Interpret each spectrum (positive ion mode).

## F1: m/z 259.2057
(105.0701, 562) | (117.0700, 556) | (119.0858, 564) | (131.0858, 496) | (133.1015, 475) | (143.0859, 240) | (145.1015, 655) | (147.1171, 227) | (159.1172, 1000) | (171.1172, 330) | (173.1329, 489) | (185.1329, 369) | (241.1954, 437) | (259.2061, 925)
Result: Ion formula C18H27O+; adduct and structure open. Observed at 13.1 min.
Fragment ions: 105.0701 C8H9+; 117.0700 C9H9+; 119.0858 C9H11+; 131.0858 C10H11+; 133.1015 C10H13+; 143.0859 C11H11+; 145.1015 C11H13+; 147.1171 C11H15+; 159.1172 C12H15+; 171.1172 C13H15+ (loss of C5H12O); 173.1329 C13H17+ (loss of C5H10O); 185.1329 C14H17+ (loss of C4H10O); 241.1954 C18H25+ (loss of H2O); 259.2061 C18H27O+ precursor

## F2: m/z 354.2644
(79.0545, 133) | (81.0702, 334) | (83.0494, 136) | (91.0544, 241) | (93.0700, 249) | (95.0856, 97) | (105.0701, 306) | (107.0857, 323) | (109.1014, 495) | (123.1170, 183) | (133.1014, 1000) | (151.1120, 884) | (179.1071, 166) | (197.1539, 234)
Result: Ion formula C20H36NO4+; adduct and structure open. Class: Fatty Acyls. Observed at 13.2 min.
Fragment ions: 79.0545 C6H7+; 81.0702 C6H9+; 83.0494 C5H7O+; 91.0544 C7H7+; 93.0700 C7H9+; 95.0856 C7H11+; 105.0701 C8H9+; 107.0857 C8H11+; 109.1014 C8H13+; 123.1170 C9H15+; 133.1014 C10H13+; 151.1120 C10H15O+; 179.1071 C11H15O2+; 197.1539 C12H21O2+

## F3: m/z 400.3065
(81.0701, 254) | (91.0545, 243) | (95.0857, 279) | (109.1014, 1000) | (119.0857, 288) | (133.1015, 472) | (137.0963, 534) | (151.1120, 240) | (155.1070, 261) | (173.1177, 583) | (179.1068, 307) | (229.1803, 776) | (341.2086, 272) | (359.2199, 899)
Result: Ion formula C22H42NO5+; adduct and structure open. Another ion of the same compound would help confirm this. Observed at 13.2 min.
Fragment ions: 81.0701 C6H9+; 91.0545 C7H7+; 95.0857 C7H11+; 109.1014 C8H13+; 119.0857 C9H11+; 133.1015 C10H13+; 137.0963 C9H13O+; 151.1120 C10H15O+; 155.1070 C9H15O2+; 173.1177 C9H17O3+; 179.1068 C11H15O2+; 229.1803 C13H25O3+

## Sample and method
Source given for the study: Solanum lycopersicum
Instrument: Q Exactive
Run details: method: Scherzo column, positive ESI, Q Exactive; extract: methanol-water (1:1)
Project: Tomato Endophyte Positive Mode
MassIVE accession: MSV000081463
